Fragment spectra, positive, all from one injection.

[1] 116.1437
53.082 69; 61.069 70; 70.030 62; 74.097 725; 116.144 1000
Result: C7H18N+; most likely C7H17N as [M+H]+. No structure assigned. Class: Organonitrogen compounds. Observed at 180 s. CE 30.
Chance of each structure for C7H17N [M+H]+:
- 0.30 Tuaminoheptane, CCCCCC(C)N
- 0.10 CCCN(CC)CC
- 0.05 Heptylamine, CCCCCCCN
- 0.55 other
Annotated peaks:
- 116.144 precursor
- 74.097 C4H12N+ (loss of C3H6)

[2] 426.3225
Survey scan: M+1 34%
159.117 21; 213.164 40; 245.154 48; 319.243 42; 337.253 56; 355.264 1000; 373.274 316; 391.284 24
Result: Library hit: cholic acid; C24H40O5; [M+NH4]+; C(CC(=O)O)C(C)C1CCC2C3C(O)CC4CC(O)CCC4(C)C3CC(O)C12C. Observed at 137 s. CE 30.
Annotated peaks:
- 373.274 C24H37O3+ (loss of 2 H2O + NH3)
- 355.264 C24H35O2+ (loss of H9NO3)
- 337.253 C24H33O+ (loss of H11NO4)
- 213.164 C16H21+
- 159.117 C12H15+

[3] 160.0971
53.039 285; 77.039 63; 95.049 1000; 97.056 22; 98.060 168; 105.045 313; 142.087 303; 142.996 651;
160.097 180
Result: C7H14NO3+; most likely C7H13NO3 as [M+H]+. No structure assigned. Observed at 146 s. CE 30.
Chance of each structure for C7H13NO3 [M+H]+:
- 0.13 calystegine A3, OC1CC2CCC(O)(N2)C1O
- 0.08 8-azabicyclo[3.2.1]octane-1,2,7-triol, OC1CCC2CC(O)C1(O)N2
- 0.79 other
Annotated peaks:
- 160.097 precursor
- 142.087 C7H12NO2+ (loss of H2O)
- 98.060 C5H8NO+ (loss of C2H6O2)
- 95.049 C6H7O+ (loss of CH7NO2)
- 77.039 C6H5+ (loss of CH9NO3)
- 53.039 C4H5+ (loss of C3H9NO3)

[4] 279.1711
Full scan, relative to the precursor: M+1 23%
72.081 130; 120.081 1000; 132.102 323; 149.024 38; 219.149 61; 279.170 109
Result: C15H23N2O3+; most likely C15H22N2O3 as [M+H]+. No structure assigned. Observed at 186 s. CE 30.
Chance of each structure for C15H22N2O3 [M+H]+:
- 0.14 COC(=O)C(NC(=O)C(N)Cc1ccccc1)C(C)C (in silico)
- 0.86 other
Annotated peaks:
- 279.170 precursor
- 219.149 C13H19N2O+ (loss of C2H4O2)
- 132.102 C6H14NO2+ (loss of C9H9NO)
- 120.081 C8H10N+ (loss of C7H13NO3)
- 72.081 C4H10N+

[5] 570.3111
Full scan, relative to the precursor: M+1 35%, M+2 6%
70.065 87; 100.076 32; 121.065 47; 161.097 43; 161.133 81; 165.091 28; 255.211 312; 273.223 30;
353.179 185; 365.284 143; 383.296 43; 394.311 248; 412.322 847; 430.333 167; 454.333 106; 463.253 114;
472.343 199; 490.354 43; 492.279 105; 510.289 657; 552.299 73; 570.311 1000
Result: C29H48NO8S+; most likely C29H47NO8S as [M+H]+. No structure assigned. Observed at 185 s. CE 30.
Annotated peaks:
- 570.311 precursor
- 552.299 C29H46NO7S+ (loss of H2O)
- 510.289 C27H44NO6S+ (loss of C2H4O2)
- 492.279 C27H42NO5S+ (loss of C2H6O3)
- 490.354 C29H48NO5+ (loss of SO3)
- 472.343 C29H46NO4+ (loss of H2O4S)
- 463.253 C26H39O5S+ (loss of C3H9NO3)
- 430.333 C27H44NO3+ (loss of C2H4O5S)
- 412.322 C27H42NO2+ (loss of C2H6O6S)
- 394.311 C27H40NO+ (loss of C2H8O7S)
- 383.296 C26H39O2+ (loss of C3H9NO6S)
- 365.284 C26H37O+
- 353.179 C19H29O4S+
- 255.211 C19H27+
- 161.133 C12H17+
- 161.097 C11H13O+
- 121.065 C8H9O+
- 70.065 C4H8N+

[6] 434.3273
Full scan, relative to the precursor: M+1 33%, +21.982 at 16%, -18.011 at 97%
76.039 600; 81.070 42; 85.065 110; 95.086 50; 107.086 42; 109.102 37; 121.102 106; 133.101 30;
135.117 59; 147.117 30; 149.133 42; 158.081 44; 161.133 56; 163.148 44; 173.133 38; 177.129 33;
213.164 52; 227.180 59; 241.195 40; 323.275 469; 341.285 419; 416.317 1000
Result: Level 3: C26H43NO4 | [M+H]+ | Glycolithocholic acid or isomer | CC(CCC(=O)NCC(=O)O)C1CCC2C3CCC4CC(O)CCC4(C)C3CCC12C. Observed at 143 s. CE 30.
Annotated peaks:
- 416.317 C26H42NO3+ (loss of H2O)
- 341.285 C24H37O+ (loss of C2H7NO3)
- 323.275 C24H35+ (loss of C2H9NO4)
- 241.195 C18H25+ (loss of C8H19NO4)
- 227.180 C17H23+
- 213.164 C16H21+
- 173.133 C13H17+
- 163.148 C12H19+
- 161.133 C12H17+
- 158.081 C7H12NO3+
- 149.133 C11H17+
- 147.117 C11H15+
- 135.117 C10H15+
- 133.101 C10H13+
- 121.102 C9H13+
- 109.102 C8H13+
- 107.086 C8H11+
- 95.086 C7H11+
- 85.065 C5H9O+
- 81.070 C6H9+
- 76.039 C2H6NO2+

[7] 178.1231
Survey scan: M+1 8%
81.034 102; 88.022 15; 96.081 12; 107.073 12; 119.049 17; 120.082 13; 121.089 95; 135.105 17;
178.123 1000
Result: Composition C11H16NO+; not identified further. Observed at 166 s. CE 30.
Annotated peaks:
- 178.123 precursor
- 135.105 C9H13N+•
- 121.089 C8H11N+•
- 120.082 C8H10N+ (loss of C3H6O)
- 119.049 C8H7O+ (loss of C3H9N)
- 107.073 C7H9N+•
- 96.081 C6H10N+ (loss of C5H6O)
- 81.034 C5H5O+ (loss of C6H11N)

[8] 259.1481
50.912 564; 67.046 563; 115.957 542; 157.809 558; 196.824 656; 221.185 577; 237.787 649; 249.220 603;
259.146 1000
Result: Unknown. Observed at 158 s. CE 30.

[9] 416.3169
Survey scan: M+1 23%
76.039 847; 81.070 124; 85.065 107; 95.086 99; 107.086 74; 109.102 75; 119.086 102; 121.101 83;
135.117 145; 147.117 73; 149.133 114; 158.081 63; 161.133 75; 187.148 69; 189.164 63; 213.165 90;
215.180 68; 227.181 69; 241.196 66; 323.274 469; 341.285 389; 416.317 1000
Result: Composition C26H42NO3+; not identified further. May be an in-source fragment of scan 6. Observed at 143 s. CE 30.
Annotated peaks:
- 416.317 precursor
- 341.285 C24H37O+ (loss of C2H5NO2)
- 323.274 C24H35+ (loss of C2H7NO3)
- 241.196 C18H25+ (loss of C8H17NO3)
- 227.181 C17H23+ (loss of C9H19NO3)
- 215.180 C16H23+
- 213.165 C16H21+
- 189.164 C14H21+
- 187.148 C14H19+
- 161.133 C12H17+
- 158.081 C7H12NO3+
- 149.133 C11H17+
- 147.117 C11H15+
- 135.117 C10H15+
- 121.101 C9H13+
- 119.086 C9H11+
- 109.102 C8H13+
- 107.086 C8H11+
- 95.086 C7H11+
- 85.065 C5H9O+
- 81.070 C6H9+
- 76.039 C2H6NO2+

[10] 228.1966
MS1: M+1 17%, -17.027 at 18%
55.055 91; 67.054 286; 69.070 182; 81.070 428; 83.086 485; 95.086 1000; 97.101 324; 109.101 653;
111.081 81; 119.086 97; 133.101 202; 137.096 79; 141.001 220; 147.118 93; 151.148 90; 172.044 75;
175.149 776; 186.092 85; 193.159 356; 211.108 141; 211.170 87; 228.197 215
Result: Composition C13H26NO2+; not identified further. Observed at 161 s. CE 30.
Annotated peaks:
- 228.197 precursor
- 211.170 C13H23O2+ (loss of NH3)
- 193.159 C13H21O+ (loss of H2O + NH3)
- 175.149 C13H19+ (loss of 2 H2O + NH3)
- 151.148 C11H19+ (loss of C2H7NO2)
- 147.118 C11H15+ (loss of C2H11NO2)
- 133.101 C10H13+ (loss of C3H13NO2)
- 119.086 C9H11+ (loss of C4H15NO2)
- 111.081 C7H11O+ (loss of C6H15NO)
- 109.101 C8H13+ (loss of C5H13NO2)
- 97.101 C7H13+ (loss of C6H13NO2)
- 95.086 C7H11+ (loss of C6H15NO2)
- 83.086 C6H11+ (loss of C7H15NO2)
- 81.070 C6H9+ (loss of C7H17NO2)
- 69.070 C5H9+ (loss of C8H17NO2)
- 67.054 C5H7+ (loss of C8H19NO2)
- 55.055 C4H7+ (loss of C9H19NO2)

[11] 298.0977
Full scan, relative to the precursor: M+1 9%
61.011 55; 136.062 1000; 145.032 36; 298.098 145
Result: [M+H]+ of 5'-methylthioadenosine (C11H15N5O3S); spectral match. C1(O)C(O)C(CSC)OC1n1cnc2c(N)ncnc21. Observed at 156 s. CE 30.
Annotated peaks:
- 298.098 precursor
- 145.032 C6H9O2S+ (loss of C5H7N5O)
- 136.062 C5H6N5+ protonated adenine
- 61.011 C2H5S+

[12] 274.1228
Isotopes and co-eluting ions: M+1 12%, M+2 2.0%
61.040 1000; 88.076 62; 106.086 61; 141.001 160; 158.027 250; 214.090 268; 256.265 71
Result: Formula C11H19N3O3S ([M+H]+), rings plus double bonds: 4. No structure assigned. Observed at 178 s. CE 30.
Annotated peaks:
- 214.090 C10H16NO2S+ (loss of CH4N2O)
- 158.027 C6H8NO2S+ (loss of C5H12N2O)
- 141.001 C6H5O2S+ (loss of C5H15N3O)
- 106.086 C4H12NO2+ (loss of C7H8N2OS)
- 88.076 C4H10NO+ (loss of C7H10N2O2S)

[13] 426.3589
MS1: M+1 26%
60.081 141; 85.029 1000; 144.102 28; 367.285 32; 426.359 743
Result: Composition C25H48NO4+; not identified further. Class: Fatty Acyls. Observed at 197 s. CE 30.
Annotated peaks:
- 426.359 precursor
- 85.029 C4H5O2+
- 60.081 C3H10N+

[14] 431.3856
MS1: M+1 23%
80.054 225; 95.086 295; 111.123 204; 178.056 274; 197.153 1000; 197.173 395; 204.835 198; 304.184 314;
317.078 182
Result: Not annotated. Observed at 180 s. CE 30.

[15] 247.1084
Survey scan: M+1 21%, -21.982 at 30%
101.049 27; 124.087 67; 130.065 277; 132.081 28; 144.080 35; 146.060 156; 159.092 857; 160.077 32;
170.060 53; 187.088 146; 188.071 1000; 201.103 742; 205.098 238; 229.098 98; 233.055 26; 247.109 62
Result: N-Acetyltryptophan, C13H14N2O3, [M+H]+, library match (level 2). SMILES CC(O)=NC(Cc1c[nH]c2ccccc12)C(=O)O. Observed at 174 s. CE 30.
Annotated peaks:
- 247.109 precursor
- 229.098 C13H13N2O2+ (loss of H2O)
- 205.098 C11H13N2O2+ (loss of C2H2O)
- 201.103 C12H13N2O+ (loss of CH2O2)
- 188.071 C11H10NO2+ (piece *C(Cc1c[nH]c2ccccc12)C(=O)O)
- 187.088 C11H11N2O+ (loss of C2H4O2)
- 170.060 C11H8NO+ (loss of C2H7NO2)
- 160.077 C10H10NO+ (loss of C3H5NO2)
- 159.092 C10H11N2+ tryptophan immonium
- 146.060 C9H8NO+ (loss of C4H7NO2)
- 132.081 C9H10N+ (piece *Cc1c[nH]c2ccccc12)
- 130.065 C9H8N+ indolylmethyl (quinolinium)

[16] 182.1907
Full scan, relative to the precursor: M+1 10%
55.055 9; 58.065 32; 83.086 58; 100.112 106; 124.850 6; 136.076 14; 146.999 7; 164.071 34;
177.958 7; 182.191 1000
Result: Composition C12H24N+; not identified further. Observed at 177 s. CE 30.
Annotated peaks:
- 182.191 precursor
- 100.112 C6H14N+ (loss of C6H10)
- 83.086 C6H11+ (loss of C6H13N)
- 58.065 C3H8N+ (loss of C9H16)
- 55.055 C4H7+ (loss of C8H17N)

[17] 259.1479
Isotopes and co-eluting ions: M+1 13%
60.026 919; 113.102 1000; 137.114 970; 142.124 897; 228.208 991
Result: Unknown. Observed at 145 s. CE 30.

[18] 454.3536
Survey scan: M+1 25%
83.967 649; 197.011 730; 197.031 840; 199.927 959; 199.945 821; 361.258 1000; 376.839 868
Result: Unknown. Observed at 139 s. CE 30.

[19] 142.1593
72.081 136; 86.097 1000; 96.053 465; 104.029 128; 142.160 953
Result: Composition C9H20N+; not identified further. Observed at 160 s. CE 30.
Annotated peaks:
- 142.160 precursor
- 86.097 C5H12N+ (loss of C4H8)
- 72.081 C4H10N+ (loss of C5H10)

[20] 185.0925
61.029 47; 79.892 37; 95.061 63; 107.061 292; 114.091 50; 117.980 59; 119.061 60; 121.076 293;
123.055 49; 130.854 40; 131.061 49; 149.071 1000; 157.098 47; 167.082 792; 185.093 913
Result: C8H13N2O3+; most likely C8H12N2O3 as [M+H]+. No structure assigned. Class: Diazines. Observed at 192 s. CE 30.
Chance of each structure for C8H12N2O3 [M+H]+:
- 0.19 4-pyrazin-2-ylbutane-1,2,3-triol, OCC(O)C(O)Cc1cnccn1
- 0.18 3-[3-(hydroxymethyl)pyrazin-2-yl]propane-1,2-diol, OCc1nccnc1CC(O)CO
- 0.63 other
Annotated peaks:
- 185.093 precursor
- 167.082 C8H11N2O2+ (loss of H2O)
- 157.098 C7H13N2O2+ (loss of CO)
- 149.071 C8H9N2O+ (loss of 2 H2O)
- 131.061 C8H7N2+ (loss of 3 H2O)
- 123.055 C6H7N2O+ (loss of C2H6O2)
- 121.076 C7H9N2+ (loss of CH2O2 + H2O)
- 119.061 C7H7N2+ (loss of CH6O3)
- 114.091 C6H12NO+ (loss of C2HNO2)
- 107.061 C6H7N2+ (loss of C2H6O3)
- 95.061 C5H7N2+ (loss of C3H6O3)
- 61.029 C2H5O2+ (loss of C6H8N2O)

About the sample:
Instrument: Thermo Q Exactive Plus Orbitrap
Run type: pooled QC
Method: HILIC, positive mode
Sample metadata: material: Jejunum
Title: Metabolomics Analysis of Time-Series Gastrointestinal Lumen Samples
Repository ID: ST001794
